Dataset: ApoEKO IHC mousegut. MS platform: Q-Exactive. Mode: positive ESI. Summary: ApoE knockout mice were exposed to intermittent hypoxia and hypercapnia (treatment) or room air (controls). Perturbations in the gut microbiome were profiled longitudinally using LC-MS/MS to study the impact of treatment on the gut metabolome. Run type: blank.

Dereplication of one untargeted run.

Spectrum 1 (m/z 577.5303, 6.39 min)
(57.0704, 6) C4H9+; (69.0703, 5) C5H9+; (81.0702, 8) C6H9+; (89.0599, 8); (95.0857, 8) C7H11+; (97.1014, 6) C7H13+; (109.1015, 6) C8H13+; (111.1172, 5) C8H15+; (227.2008, 13) C14H27O2+; (275.2485, 7) C18H31N2+; (276.2325, 21) C18H30NO+; (278.2481, 6) C18H32NO+; (281.2957, 12) C18H37N2+; (282.2796, 100) C18H36NO+; (283.2831, 12); (293.2591, 23) C18H33N2O+; (294.2429, 9) C18H32NO2+; (294.2628, 5); (295.2750, 18) C18H35N2O+; (296.2588, 24) C18H34NO2+; (299.3065, 10) C18H39N2O+; (304.2642, 20) C20H34NO+; (309.3258, 9); (310.3109, 86) C20H40NO+; (311.3142, 10); (321.2905, 21) C20H37N2O+; (322.2743, 10) C20H36NO2+; (322.2938, 5); (323.3063, 19) C20H39N2O+; (324.2901, 29) C20H38NO2+; (327.3372, 6) C20H43N2O+; (341.3166, 5) C20H41N2O2+; (536.5786, 6); (559.5211, 18) C36H67N2O2+ (H2O lost); (560.5245, 7); (577.5311, 14) C36H69N2O3+ precursor
ID: Ion formula probably C36H69N2O3+. This ion alone may not settle the call.

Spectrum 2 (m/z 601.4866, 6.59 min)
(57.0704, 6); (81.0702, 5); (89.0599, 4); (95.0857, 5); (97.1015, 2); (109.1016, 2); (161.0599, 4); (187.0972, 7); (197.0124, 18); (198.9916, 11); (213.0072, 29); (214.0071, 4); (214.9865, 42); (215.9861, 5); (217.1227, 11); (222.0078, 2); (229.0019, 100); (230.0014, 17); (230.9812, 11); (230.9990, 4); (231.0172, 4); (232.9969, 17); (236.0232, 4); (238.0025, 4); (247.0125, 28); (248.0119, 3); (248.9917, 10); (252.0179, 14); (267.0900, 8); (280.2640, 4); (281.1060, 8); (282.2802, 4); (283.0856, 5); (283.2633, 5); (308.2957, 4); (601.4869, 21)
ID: No confident match or formula.

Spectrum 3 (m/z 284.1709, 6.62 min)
(57.0705, 4) C4H9+; (69.0703, 2); (73.0288, 67) C3H5O2+; (85.0650, 2); (89.0599, 100) C4H9O2+; (90.0631, 4); (91.9133, 2); (95.0857, 4); (97.0648, 2); (104.8699, 2); (109.1017, 8) C8H13+; (116.9726, 2); (117.0552, 3); (130.0866, 3); (133.0865, 63) C6H13O3+; (134.0897, 3); (135.1174, 3); (151.0969, 3); (165.0461, 2); (177.1129, 10) C8H17O4+; (192.0418, 2); (226.0981, 2); (239.1493, 67) C10H23O6+ (CH3NO lost); (240.1527, 9); (242.1401, 3); (243.1246, 3); (244.1196, 7); (267.1451, 4)
ID: Ion C11H26NO7+, likely [M+NH4]+ of C11H22O7; structure open. Class: Carboxylic acids and derivatives.
Chance of each structure for C11H22O7 [M+NH4]+: O=COCCOCCOCCOCCOCCO (in silico), p=0.21; none of these, p=0.79

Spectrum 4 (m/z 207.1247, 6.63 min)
(73.0652, 15) C4H9O+; (83.0607, 22) C4H7N2+; (84.0446, 9) C4H6NO+; (84.9600, 9); (108.0447, 11) C6H6NO+ (C4H9N3 lost); (115.9645, 49); (117.9600, 22); (121.0766, 8) C7H9N2+ (C3H6N2O lost); (124.0875, 33) C6H10N3+ (C4H5NO lost); (125.0715, 18) C6H9N2O+ (C4H6N2 lost); (125.0827, 11) C5H9N4+ (C5H6O lost); (126.0665, 19) C5H8N3O+ (C5H7N lost); (133.9754, 12); (138.0669, 7) C6H8N3O+ (C4H7N lost); (148.0763, 8) C9H10NO+ (CH5N3 lost); (148.0876, 28) C8H10N3+ (C2H5NO lost); (149.0715, 80) C8H9N2O+ (C2H6N2 lost); (150.0668, 17) C7H8N3O+ (C3H7N lost); (150.1030, 31) C8H12N3+ (C2H3NO lost); (152.0711, 7); (156.9908, 14); (163.0869, 11) C9H11N2O+ (CH4N2 lost); (164.0822, 9) C8H10N3O+ (C2H5N lost); (165.0774, 21) C7H9N4O+ (C3H6 lost); (165.1139, 100) C8H13N4+ (C2H2O lost); (166.0614, 9); (166.0979, 92) C8H12N3O+ (C2H3N lost); (167.0822, 29); (167.0932, 39) C7H11N4O+ (C3H4 lost); (168.0771, 8); (184.0023, 9); (190.0983, 23) C10H12N3O+ (NH3 lost); (191.0823, 10); (191.0934, 7) C9H11N4O+ (CH4 lost); (192.0775, 12); (207.1247, 26) C10H15N4O+ precursor
ID: Ion formula probably C10H15N4O+. This ion alone may not settle the call.

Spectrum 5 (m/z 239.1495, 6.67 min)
(73.0288, 19) C3H5O2+; (89.0599, 100) C4H9O2+; (90.0633, 4); (91.0545, 5) C7H7+; (107.0706, 3); (130.0867, 4); (133.0865, 41) C6H13O3+; (134.0900, 3); (151.0972, 3); (177.1128, 4) C8H17O4+ (C2H6O2 lost); (195.1235, 13) C8H19O5+ (C2H4O lost); (239.1494, 4) C10H23O6+ precursor
ID: Ion formula C10H23O6+; adduct and structure open. Class: Organooxygen compounds. May be an in-source fragment of 3.

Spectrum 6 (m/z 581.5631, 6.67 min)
(57.0704, 4); (69.0703, 3); (71.0608, 6) C3H7N2+; (71.0859, 5) C5H11+; (72.0448, 8) C3H6NO+; (87.0555, 9) C3H7N2O+; (95.0857, 5) C7H11+; (98.0603, 3); (279.2801, 14) C18H35N2+; (280.2639, 52) C18H34NO+; (281.2680, 10); (281.2956, 23) C18H37N2+; (282.2798, 100) C18H36NO+; (283.2832, 21); (297.2906, 39) C18H37N2O+; (298.2747, 93) C18H36NO2+; (299.2783, 18); (299.3062, 19) C18H39N2O+; (300.3095, 3); (307.3110, 5) C20H39N2+; (308.2953, 24) C20H38NO+; (309.2993, 6); (309.3272, 6) C20H41N2+; (310.3110, 55) C20H40NO+; (311.3144, 11); (315.3011, 26) C18H39N2O2+; (316.3046, 6); (325.3220, 32) C20H41N2O+; (326.3061, 86) C20H40NO2+; (327.3091, 23); (327.3376, 11) C20H43N2O+; (343.3325, 24) C20H43N2O2+; (344.3363, 5); (535.5222, 8) C34H67N2O2+ (C2H6O lost); (563.5520, 7) C36H71N2O2+ (H2O lost); (581.5633, 16) C36H73N2O3+ precursor
ID: Ion formula probably C36H73N2O3+.

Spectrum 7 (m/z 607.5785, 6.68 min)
(57.0704, 2); (69.0704, 2); (81.0701, 3); (83.0858, 2); (87.0555, 2); (89.0600, 3); (95.0858, 3); (97.1015, 2); (280.2640, 7) C18H34NO+; (282.2797, 12) C18H36NO+; (305.2958, 11) C20H37N2+; (306.2799, 33) C20H36NO+; (307.2835, 8); (307.3111, 8) C20H39N2+; (308.2955, 26) C20H38NO+; (309.3271, 30) C20H41N2+; (310.3112, 100) C20H40NO+; (311.3143, 15); (323.3063, 23) C20H39N2O+; (324.2907, 27) C20H38NO2+; (324.3097, 5); (325.2940, 6); (325.3217, 6) C20H41N2O+; (327.3376, 22) C20H43N2O+; (328.3420, 3); (341.3172, 7) C20H41N2O2+; (343.2965, 2); (589.5683, 5) C38H73N2O2+ (H2O lost); (590.5718, 4); (591.5831, 9); (607.5792, 7) C38H75N2O3+ precursor
ID: Ion C38H75N2O3+, likely [M+H]+ of C38H74N2O3; structure open. Class: Fatty Acyls.

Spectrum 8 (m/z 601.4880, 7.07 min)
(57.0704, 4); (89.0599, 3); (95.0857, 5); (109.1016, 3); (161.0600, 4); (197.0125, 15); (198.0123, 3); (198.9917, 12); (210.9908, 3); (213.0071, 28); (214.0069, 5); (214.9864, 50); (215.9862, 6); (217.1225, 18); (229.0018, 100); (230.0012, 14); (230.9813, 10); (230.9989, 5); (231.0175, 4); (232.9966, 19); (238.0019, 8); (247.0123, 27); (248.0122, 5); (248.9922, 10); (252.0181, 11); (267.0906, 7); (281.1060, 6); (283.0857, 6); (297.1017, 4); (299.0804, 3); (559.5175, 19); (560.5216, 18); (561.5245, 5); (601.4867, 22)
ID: Not annotated.

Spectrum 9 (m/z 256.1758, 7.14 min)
(87.0443, 2); (89.0599, 100) C4H9O2+ (piece *CCOCCO); (90.0632, 5); (130.0869, 4); (133.0865, 64) C6H13O3+ (piece *CCOCCOCCO); (134.0896, 3); (151.0968, 6) C6H15O4+ (piece *OCCOCCOCCO); (167.0557, 2); (177.1127, 9) C8H17O4+ (piece *CCOCCOCCOCCO); (195.1236, 4) C8H19O5+ (piece *OCCOCCOCCOCCO); (215.0931, 3); (239.1493, 58) C10H23O6+ (NH3 lost); (240.1524, 7)
ID: [M+NH4]+ of C10H22O6: pentaethylene glycol, OCCOCCOCCOCCOCCO. Class: Organooxygen compounds.
Chance of each structure for C10H22O6 [M+NH4]+: pentaethylene glycol, OCCOCCOCCOCCOCCO, p=0.91; none of these, p=0.09

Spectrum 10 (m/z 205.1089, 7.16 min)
(59.0609, 11) C2H7N2+; (83.0605, 17) C4H7N2+; (113.9641, 9); (115.9645, 62); (116.0532, 16); (122.0718, 19) C6H8N3+ (C4H5NO lost); (123.0121, 9); (123.0922, 10) C7H11N2+ (C3H2N2O lost); (124.0874, 23) C6H10N3+ (C4H3NO lost); (133.9752, 19); (136.0875, 11) C7H10N3+ (C3H3NO lost); (147.0559, 10) C8H7N2O+ (C2H6N2 lost); (147.0922, 16) C9H11N2+ (CH2N2O lost); (148.0762, 13) C9H10NO+ (CH3N3 lost); (148.0876, 20) C8H10N3+ (C2H3NO lost); (156.9908, 13); (162.1029, 13) C9H12N3+ (HNCO lost); (163.0872, 23) C9H11N2O+ (CH2N2 lost); (163.0980, 78) C8H11N4+ (C2H2O lost); (164.0386, 11); (164.0823, 71) C8H10N3O+ (C2H3N lost); (164.0934, 33); (164.1186, 25); (165.0664, 9); (165.0775, 30) C7H9N4O+ (C3H4 lost); (165.1029, 23) C9H13N2O+ (CN2 lost); (165.1138, 71); (166.0979, 24) C8H12N3O+ (C2HN lost); (178.0980, 12) C9H12N3O+ (HCN lost); (187.0986, 13) C10H11N4+ (H2O lost); (188.0826, 32) C10H10N3O+ (NH3 lost); (189.0664, 9); (189.0779, 11) C9H9N4O+ (CH4 lost); (189.1029, 15); (190.0983, 13); (205.1090, 100) C10H13N4O+ precursor
ID: The ion is best explained as C10H13N4O+.

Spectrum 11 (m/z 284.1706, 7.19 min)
(57.0704, 3); (73.0287, 69) C3H5O2+; (81.0702, 2); (83.0857, 3); (85.0650, 3); (87.0442, 5) C4H7O2+; (89.0599, 100) C4H9O2+; (90.0633, 2); (94.1224, 2); (95.0858, 8) C7H11+; (97.0650, 3); (109.1015, 3); (116.9722, 3); (123.1171, 2); (130.0866, 2); (133.0864, 77) C6H13O3+; (134.0899, 5); (137.0961, 2); (148.1359, 2); (151.0968, 3); (177.1127, 10) C8H17O4+; (188.0712, 2); (195.1237, 4); (220.8637, 5); (226.0982, 4); (239.1493, 75) C10H23O6+ (CH3NO lost); (240.1525, 9); (242.1038, 4); (242.1410, 2); (243.1126, 3); (243.1249, 8); (243.1356, 3); (244.1083, 4); (244.1194, 5); (251.2006, 3); (260.7704, 2)
ID: Ion C11H26NO7+, likely [M+NH4]+ of C11H22O7; structure open.
Chance of each structure for C11H22O7 [M+NH4]+: O=COCCOCCOCCOCCOCCO (in silico), p=0.18; none of these, p=0.82

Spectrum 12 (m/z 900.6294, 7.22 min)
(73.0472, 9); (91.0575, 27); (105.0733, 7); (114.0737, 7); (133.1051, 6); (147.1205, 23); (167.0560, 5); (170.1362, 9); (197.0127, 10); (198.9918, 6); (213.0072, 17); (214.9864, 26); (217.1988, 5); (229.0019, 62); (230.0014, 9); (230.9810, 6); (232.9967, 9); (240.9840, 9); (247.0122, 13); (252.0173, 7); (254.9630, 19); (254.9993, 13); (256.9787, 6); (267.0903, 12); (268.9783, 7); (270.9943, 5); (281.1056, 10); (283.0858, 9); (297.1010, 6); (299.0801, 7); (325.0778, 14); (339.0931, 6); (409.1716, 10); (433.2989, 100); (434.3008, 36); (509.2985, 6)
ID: Unassigned.

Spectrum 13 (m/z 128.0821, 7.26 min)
(56.0500, 6) C3H6N+ (C2H4N2O lost); (58.0657, 44) C3H8N+ (C2H2N2O lost); (59.0609, 72) C2H7N2+ (C3H3NO lost); (60.0449, 31) C2H6NO+ (C3H4N2 lost); (68.0500, 3); (69.0339, 36) C4H5O+ (CH5N3 lost); (69.0703, 6); (70.0291, 22) C3H4NO+ (C2H6N2 lost); (70.0655, 57) C4H8N+ (CH2N2O lost); (71.0495, 6) C4H7O+ (CH3N3 lost); (72.0448, 4); (72.0812, 6) C4H10N+ (CN2O lost); (81.0451, 12) C4H5N2+ (CH5NO lost); (82.0484, 9); (83.0606, 23) C4H7N2+ (CH3NO lost); (84.0810, 7); (85.0399, 39) C3H5N2O+ (C2H5N lost); (85.0763, 16) C4H9N2+ (HNCO lost); (86.0066, 10); (86.0350, 4); (86.0603, 77) C4H8NO+ (CH2N2 lost); (86.0966, 11); (87.0555, 99) C3H7N2O+ (C2H3N lost); (87.0919, 52); (88.0507, 3); (88.0759, 100) C4H10NO+ (CN2 lost); (89.0598, 6); (100.0759, 7); (100.0872, 17) C4H10N3+ (CO lost); (110.0604, 12); (110.0717, 7) C5H8N3+ (H2O lost); (111.0557, 16) C5H7N2O+ (NH3 lost); (111.0920, 58); (112.0396, 7); (112.0761, 7); (128.0824, 40) C5H10N3O+ precursor
ID: Ion formula C5H10N3O+; adduct and structure open.

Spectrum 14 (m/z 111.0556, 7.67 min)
(54.0344, 1); (55.0548, 1); (56.0500, 2) C3H6N+ (C2HNO lost); (59.0609, 2); (68.0499, 5) C4H6N+ (HNCO lost); (69.0451, 13) C3H5N2+ (C2H2O lost); (70.0291, 13) C3H4NO+ (C2H3N lost); (70.0403, 4); (70.0655, 7); (71.0607, 4); (83.0606, 14) C4H7N2+ (CO lost); (83.0857, 1); (84.0446, 1) C4H6NO+ (HCN lost); (84.0558, 1); (84.0639, 1); (84.0810, 1); (93.0449, 8) C5H5N2+ (H2O lost); (94.0289, 1) C5H4NO+ (NH3 lost); (94.0482, 1); (94.0653, 1); (95.0605, 1); (96.0445, 1); (111.0556, 100) C5H7N2O+ precursor
ID: Ion formula C5H7N2O+; adduct and structure open.

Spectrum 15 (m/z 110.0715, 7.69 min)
(68.0499, 1) C4H6N+ (CH2N2 lost); (69.0451, 16) C3H5N2+ (C2H3N lost); (70.0655, 25) C4H8N+ (CN2 lost); (71.0607, 2) C3H7N2+ (C2HN lost); (83.0606, 3) C4H7N2+ (HCN lost); (87.0042, 1); (93.0449, 5) C5H5N2+ (NH3 lost); (94.0652, 1); (96.0683, 1); (110.0716, 100) C5H8N3+ precursor
ID: Ion formula C5H8N3+; adduct and structure open.

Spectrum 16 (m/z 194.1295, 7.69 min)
(58.0657, 12) C3H8N+; (59.0609, 17) C2H7N2+; (70.0655, 9) C4H8N+; (83.0606, 5) C4H7N2+; (94.0653, 6) C6H8N+; (95.0605, 9) C5H7N2+ (C5H9NO lost); (95.0857, 5) C7H11+ (C3H5N3O lost); (96.0809, 5) C6H10N+ (C4H6N2O lost); (109.0764, 11) C6H9N2+ (C4H7NO lost); (111.0920, 19) C6H11N2+ (C4H5NO lost); (123.0921, 6) C7H11N2+ (C3H5NO lost); (124.0874, 12) C6H10N3+ (C4H6O lost); (125.0827, 8); (135.0446, 36); (135.0922, 32) C8H11N2+ (C2H5NO lost); (136.0765, 5) C8H10NO+ (C2H6N2 lost); (136.0876, 38) C7H10N3+ (C3H6O lost); (136.1127, 8) C9H14N+ (CH2N2O lost); (137.0715, 6) C7H9N2O+ (C3H7N lost); (137.1080, 11) C8H13N2+ (C2H3NO lost); (149.1078, 5) C9H13N2+ (CH3NO lost); (150.1030, 5) C8H12N3+ (C2H4O lost); (151.0982, 5); (152.0823, 9) C7H10N3O+ (C3H6 lost); (152.1186, 23) C8H14N3+ (C2H2O lost); (153.0775, 7); (153.1027, 13) C8H13N2O+ (C2H3N lost); (153.1138, 9); (153.1390, 8); (154.0978, 8) C7H12N3O+ (C3H4 lost); (176.0824, 8); (176.1188, 8) C10H14N3+ (H2O lost); (177.0777, 6); (177.1027, 11) C10H13N2O+ (NH3 lost); (178.0981, 6) C9H12N3O+ (CH4 lost); (194.1296, 100) C10H16N3O+ precursor
ID: Ion formula C10H16N3O+; adduct and structure open.
